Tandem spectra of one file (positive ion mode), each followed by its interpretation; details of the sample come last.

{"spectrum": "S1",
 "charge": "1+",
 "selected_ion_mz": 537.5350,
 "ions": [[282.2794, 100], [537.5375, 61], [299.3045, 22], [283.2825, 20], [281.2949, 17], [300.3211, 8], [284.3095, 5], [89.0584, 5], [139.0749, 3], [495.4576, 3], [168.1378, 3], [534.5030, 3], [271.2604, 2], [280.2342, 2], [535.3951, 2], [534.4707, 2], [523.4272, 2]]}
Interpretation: Likely formula C34H68N2O2 ([M+H]+, ion C34H69N2O2+). (p = 0.96). It comes off at 0.4 min.
Ranked candidates for C34H68N2O2 [M+H]+: 0.38 N-[2-(hexadecanoylamino)ethyl]hexadecanamide, CCCCCCCCCCCCCCCC(=O)NCCNC(=O)CCCCCCCCCCCCCCC; 0.62 none of these
Peak assignments: 281.2949 = C18H37N2+; 282.2794 = C18H36NO+; 299.3045 = C18H39N2O+; 537.5375 = precursor

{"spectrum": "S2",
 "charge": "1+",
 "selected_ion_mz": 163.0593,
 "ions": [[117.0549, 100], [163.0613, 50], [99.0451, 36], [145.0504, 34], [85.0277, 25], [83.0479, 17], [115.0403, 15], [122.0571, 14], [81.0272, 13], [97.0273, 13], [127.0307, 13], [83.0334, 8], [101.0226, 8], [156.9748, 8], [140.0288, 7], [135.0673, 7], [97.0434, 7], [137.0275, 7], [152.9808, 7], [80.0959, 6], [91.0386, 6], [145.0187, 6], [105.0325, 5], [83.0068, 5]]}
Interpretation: The ion is C6H11O5+. (p = 0.97). It comes off at 3.8 min.
Peak assignments: 83.0479 = C5H7O+; 85.0277 = C4H5O2+; 91.0386 = C3H7O3+; 97.0273 = C5H5O2+; 99.0451 = C5H7O2+; 101.0226 = C4H5O3+; 117.0549 = C5H9O3+; 145.0504 = C6H9O4+; 163.0613 = precursor

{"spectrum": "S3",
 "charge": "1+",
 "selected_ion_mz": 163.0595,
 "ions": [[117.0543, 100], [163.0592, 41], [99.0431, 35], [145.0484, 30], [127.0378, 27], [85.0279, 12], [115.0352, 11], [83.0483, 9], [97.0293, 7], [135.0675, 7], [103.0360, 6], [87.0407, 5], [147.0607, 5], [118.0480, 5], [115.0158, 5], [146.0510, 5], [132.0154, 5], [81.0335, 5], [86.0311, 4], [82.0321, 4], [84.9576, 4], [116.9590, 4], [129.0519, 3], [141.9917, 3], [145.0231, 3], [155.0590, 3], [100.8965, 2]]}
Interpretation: The ion is C6H11O5+. (p = 1.00). It comes off at 4.9 min.
Peak assignments: 81.0335 = C5H5O+; 83.0483 = C5H7O+; 85.0279 = C4H5O2+; 97.0293 = C5H5O2+; 99.0431 = C5H7O2+; 117.0543 = C5H9O3+; 127.0378 = C6H7O3+; 145.0484 = C6H9O4+; 163.0592 = precursor

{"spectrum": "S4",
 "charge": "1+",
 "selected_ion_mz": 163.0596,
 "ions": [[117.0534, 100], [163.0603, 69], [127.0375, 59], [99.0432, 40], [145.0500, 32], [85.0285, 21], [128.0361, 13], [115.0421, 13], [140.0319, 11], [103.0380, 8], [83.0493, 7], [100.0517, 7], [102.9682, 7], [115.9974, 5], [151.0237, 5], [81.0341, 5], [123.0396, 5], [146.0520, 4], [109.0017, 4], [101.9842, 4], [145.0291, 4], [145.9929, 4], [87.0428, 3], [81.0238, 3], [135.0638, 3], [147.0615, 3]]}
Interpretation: The ion is C6H11O5+. (p = 1.00). It comes off at 5.4 min.
Peak assignments: 81.0341 = C5H5O+; 83.0493 = C5H7O+; 85.0285 = C4H5O2+; 99.0432 = C5H7O2+; 103.0380 = C4H7O3+; 117.0534 = C5H9O3+; 127.0375 = C6H7O3+; 145.0500 = C6H9O4+; 163.0603 = precursor

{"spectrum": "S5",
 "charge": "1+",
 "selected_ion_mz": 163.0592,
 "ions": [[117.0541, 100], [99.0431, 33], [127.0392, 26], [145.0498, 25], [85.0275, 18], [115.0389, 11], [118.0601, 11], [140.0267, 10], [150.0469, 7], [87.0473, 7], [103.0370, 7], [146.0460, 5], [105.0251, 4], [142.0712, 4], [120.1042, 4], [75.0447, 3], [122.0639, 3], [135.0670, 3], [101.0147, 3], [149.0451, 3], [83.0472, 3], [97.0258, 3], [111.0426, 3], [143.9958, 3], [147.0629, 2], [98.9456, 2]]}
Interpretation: The ion is C6H11O5+. (p = 1.00). It comes off at 5.4 min.
Peak assignments: 85.0275 = C4H5O2+; 99.0431 = C5H7O2+; 115.0389 = C5H7O3+; 117.0541 = C5H9O3+; 127.0392 = C6H7O3+; 145.0498 = C6H9O4+

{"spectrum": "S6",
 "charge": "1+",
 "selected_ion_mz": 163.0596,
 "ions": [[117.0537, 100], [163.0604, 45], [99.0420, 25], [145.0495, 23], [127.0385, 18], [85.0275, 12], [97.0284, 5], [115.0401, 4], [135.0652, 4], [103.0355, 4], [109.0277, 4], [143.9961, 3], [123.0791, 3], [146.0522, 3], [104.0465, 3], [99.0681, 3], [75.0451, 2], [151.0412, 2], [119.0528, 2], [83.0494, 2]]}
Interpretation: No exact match. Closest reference: adipic acid, O=C(O)CCCCC(=O)O ([M+H]+ 147.0652), shifted by +15.9949 (+O). That gives C6H10O5 ([M+H]+). Treat the relationship as a lead only. It comes off at 5.9 min.
Peak assignments: 75.0451 = C3H7O2+; 83.0494 = C5H7O+; 85.0275 = C4H5O2+; 117.0537 = C5H9O3+; 127.0385 = C6H7O3+; 145.0495 = C6H9O4+; 163.0604 = precursor

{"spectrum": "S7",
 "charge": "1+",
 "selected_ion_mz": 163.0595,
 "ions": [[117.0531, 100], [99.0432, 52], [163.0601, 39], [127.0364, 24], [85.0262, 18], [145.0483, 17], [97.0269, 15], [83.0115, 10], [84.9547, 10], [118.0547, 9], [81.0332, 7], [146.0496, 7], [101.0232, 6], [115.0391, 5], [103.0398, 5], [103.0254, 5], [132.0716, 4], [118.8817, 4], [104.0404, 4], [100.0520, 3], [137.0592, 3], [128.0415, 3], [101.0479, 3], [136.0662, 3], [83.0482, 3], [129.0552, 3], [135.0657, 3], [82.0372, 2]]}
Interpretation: The ion is C6H11O5+. (p = 1.00). It comes off at 6.0 min.
Peak assignments: 81.0332 = C5H5O+; 83.0115 = C4H3O2+; 97.0269 = C5H5O2+; 99.0432 = C5H7O2+; 101.0232 = C4H5O3+; 103.0398 = C4H7O3+; 115.0391 = C5H7O3+; 117.0531 = C5H9O3+; 145.0483 = C6H9O4+; 163.0601 = precursor

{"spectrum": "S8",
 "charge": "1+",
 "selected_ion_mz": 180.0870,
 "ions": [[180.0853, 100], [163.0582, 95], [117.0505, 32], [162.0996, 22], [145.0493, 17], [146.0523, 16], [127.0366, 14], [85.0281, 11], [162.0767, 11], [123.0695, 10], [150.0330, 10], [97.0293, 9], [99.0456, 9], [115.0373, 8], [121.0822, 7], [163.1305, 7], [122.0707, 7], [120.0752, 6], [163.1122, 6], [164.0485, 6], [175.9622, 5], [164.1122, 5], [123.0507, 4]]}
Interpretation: The ion is C6H14NO5+. (p = 0.91). It comes off at 6.3 min.
Peak assignments: 85.0281 = C4H5O2+; 97.0293 = C5H5O2+; 115.0373 = C5H7O3+; 145.0493 = C6H9O4+; 162.0767 = C6H12NO4+; 163.0582 = C6H11O5+; 180.0853 = precursor

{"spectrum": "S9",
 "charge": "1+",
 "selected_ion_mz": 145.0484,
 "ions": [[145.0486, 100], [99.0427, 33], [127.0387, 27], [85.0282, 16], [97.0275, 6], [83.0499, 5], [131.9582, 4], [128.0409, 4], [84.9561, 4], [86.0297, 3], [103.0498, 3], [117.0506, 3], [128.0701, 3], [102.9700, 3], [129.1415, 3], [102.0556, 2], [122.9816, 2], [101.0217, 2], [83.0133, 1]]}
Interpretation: The ion is C6H9O4+. (p = 1.00). It comes off at 6.3 min.
Peak assignments: 83.0499 = C5H7O+; 85.0282 = C4H5O2+; 97.0275 = C5H5O2+; 99.0427 = C5H7O2+; 101.0217 = C4H5O3+; 127.0387 = C6H7O3+; 145.0486 = precursor

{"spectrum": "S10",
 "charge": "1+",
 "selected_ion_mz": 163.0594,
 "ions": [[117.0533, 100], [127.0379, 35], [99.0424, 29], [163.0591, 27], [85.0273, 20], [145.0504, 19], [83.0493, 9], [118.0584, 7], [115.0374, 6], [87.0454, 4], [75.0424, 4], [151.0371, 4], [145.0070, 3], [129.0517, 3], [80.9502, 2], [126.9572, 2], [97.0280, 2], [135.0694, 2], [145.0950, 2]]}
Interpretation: The ion is C6H11O5+. (p = 1.00). It comes off at 6.5 min.
Peak assignments: 83.0493 = C5H7O+; 85.0273 = C4H5O2+; 99.0424 = C5H7O2+; 115.0374 = C5H7O3+; 117.0533 = C5H9O3+; 127.0379 = C6H7O3+; 145.0504 = C6H9O4+; 163.0591 = precursor

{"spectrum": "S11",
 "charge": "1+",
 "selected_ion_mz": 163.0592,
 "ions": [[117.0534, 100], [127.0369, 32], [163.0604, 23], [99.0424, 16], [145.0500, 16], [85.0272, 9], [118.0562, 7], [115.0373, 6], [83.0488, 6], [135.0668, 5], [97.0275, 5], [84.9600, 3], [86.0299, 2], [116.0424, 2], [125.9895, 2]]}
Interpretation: The ion is C6H11O5+. (p = 1.00). It comes off at 6.5 min.
Peak assignments: 83.0488 = C5H7O+; 85.0272 = C4H5O2+; 97.0275 = C5H5O2+; 99.0424 = C5H7O2+; 115.0373 = C5H7O3+; 117.0534 = C5H9O3+; 145.0500 = C6H9O4+; 163.0604 = precursor

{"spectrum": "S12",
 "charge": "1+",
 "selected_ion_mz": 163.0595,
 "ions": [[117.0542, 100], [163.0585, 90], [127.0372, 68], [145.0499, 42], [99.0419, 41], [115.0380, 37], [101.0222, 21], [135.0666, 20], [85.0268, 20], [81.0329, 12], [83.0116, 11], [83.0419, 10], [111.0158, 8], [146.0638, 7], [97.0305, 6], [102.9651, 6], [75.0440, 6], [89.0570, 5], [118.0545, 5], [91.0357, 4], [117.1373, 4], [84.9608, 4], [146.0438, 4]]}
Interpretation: The ion is C6H11O5+. (p = 1.00). It comes off at 6.5 min.
Peak assignments: 75.0440 = C3H7O2+; 81.0329 = C5H5O+; 83.0116 = C4H3O2+; 85.0268 = C4H5O2+; 101.0222 = C4H5O3+; 115.0380 = C5H7O3+; 117.0542 = C5H9O3+; 127.0372 = C6H7O3+; 145.0499 = C6H9O4+; 163.0585 = precursor

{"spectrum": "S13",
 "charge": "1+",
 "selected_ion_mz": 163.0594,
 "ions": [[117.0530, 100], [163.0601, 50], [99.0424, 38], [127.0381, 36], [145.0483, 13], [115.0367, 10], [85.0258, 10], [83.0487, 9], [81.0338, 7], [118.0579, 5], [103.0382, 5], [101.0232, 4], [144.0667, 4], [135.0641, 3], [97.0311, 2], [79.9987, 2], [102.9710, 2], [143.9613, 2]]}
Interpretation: The ion is C6H11O5+. (p = 1.00). It comes off at 6.5 min.
Peak assignments: 81.0338 = C5H5O+; 83.0487 = C5H7O+; 99.0424 = C5H7O2+; 103.0382 = C4H7O3+; 117.0530 = C5H9O3+; 127.0381 = C6H7O3+; 145.0483 = C6H9O4+; 163.0601 = precursor

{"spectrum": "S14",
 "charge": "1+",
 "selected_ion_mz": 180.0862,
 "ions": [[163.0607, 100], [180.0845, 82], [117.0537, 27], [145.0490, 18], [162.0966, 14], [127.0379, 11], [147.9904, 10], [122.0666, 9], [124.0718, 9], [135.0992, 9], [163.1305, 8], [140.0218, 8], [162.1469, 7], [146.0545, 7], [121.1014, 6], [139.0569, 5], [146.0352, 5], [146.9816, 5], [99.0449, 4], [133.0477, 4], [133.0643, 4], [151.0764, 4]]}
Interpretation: The ion is C6H14NO5+. (p = 0.95). It comes off at 6.8 min.
Peak assignments: 99.0449 = C5H7O2+; 117.0537 = C5H9O3+; 127.0379 = C6H7O3+; 133.0477 = C5H9O4+; 145.0490 = C6H9O4+; 163.0607 = C6H11O5+; 180.0845 = precursor

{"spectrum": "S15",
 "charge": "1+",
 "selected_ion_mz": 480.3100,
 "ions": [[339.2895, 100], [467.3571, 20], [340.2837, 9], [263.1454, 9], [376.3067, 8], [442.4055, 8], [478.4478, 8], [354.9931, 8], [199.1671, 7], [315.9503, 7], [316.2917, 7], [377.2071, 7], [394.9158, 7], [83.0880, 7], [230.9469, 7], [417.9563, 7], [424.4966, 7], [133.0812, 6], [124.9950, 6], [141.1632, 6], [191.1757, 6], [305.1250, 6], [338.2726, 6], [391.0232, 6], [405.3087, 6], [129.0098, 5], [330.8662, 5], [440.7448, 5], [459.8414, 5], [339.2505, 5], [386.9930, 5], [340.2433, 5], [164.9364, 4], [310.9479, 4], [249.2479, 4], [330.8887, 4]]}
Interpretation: lysophosphatidylethanolamine; LPE 18:1; C23H46NO7P; [M+H]+. It comes off at 6.9 min.
Peak assignments: 141.1632 = C10H21+; 199.1671 = C12H23O2+; 339.2505 = C20H35O4+; 339.2895 = C21H39O3+; 340.2837 = C20H38NO3+; 377.2071 = C18H34O6P+; 405.3087 = C22H46O4P+

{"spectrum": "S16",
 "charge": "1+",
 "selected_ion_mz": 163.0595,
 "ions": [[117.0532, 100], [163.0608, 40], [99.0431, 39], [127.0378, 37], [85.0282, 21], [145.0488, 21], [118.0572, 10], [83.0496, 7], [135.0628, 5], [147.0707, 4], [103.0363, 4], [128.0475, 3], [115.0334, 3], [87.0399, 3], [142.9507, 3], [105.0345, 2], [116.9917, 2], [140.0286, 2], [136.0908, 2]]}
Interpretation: The ion is C6H11O5+. (p = 1.00). It comes off at 7.0 min.
Peak assignments: 83.0496 = C5H7O+; 85.0282 = C4H5O2+; 99.0431 = C5H7O2+; 117.0532 = C5H9O3+; 127.0378 = C6H7O3+; 145.0488 = C6H9O4+; 163.0608 = precursor

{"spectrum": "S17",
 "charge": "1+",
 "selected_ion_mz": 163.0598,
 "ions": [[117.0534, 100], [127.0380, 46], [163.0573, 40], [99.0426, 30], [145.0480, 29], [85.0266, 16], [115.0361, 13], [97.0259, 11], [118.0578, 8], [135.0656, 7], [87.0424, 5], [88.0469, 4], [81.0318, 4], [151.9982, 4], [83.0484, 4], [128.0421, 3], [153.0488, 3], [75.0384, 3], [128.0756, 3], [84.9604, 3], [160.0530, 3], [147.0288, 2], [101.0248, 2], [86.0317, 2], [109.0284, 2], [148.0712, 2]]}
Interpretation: The ion is C6H11O5+. (p = 1.00). It comes off at 7.0 min.
Peak assignments: 81.0318 = C5H5O+; 83.0484 = C5H7O+; 87.0424 = C4H7O2+; 99.0426 = C5H7O2+; 117.0534 = C5H9O3+; 127.0380 = C6H7O3+; 135.0656 = C5H11O4+; 145.0480 = C6H9O4+

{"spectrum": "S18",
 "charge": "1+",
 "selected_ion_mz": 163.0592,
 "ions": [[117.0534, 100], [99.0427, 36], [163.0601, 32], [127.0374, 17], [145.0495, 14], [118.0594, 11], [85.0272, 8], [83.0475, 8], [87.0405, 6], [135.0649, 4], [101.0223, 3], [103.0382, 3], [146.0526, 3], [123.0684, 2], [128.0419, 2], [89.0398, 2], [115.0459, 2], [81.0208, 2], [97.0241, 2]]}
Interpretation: The ion is C6H11O5+. (p = 1.00). It comes off at 7.1 min.
Peak assignments: 83.0475 = C5H7O+; 85.0272 = C4H5O2+; 99.0427 = C5H7O2+; 117.0534 = C5H9O3+; 127.0374 = C6H7O3+; 145.0495 = C6H9O4+; 163.0601 = precursor

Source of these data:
Source: Homo sapiens
Mass spectrometer: maXis
Run details: a blank or control run
Method: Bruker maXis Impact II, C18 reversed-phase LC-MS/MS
Extract: ethyl acetate and methanol
Clinical group: cystic fibrosis
Material: sputum
Dataset: Longitudinal CF Sputum Samples
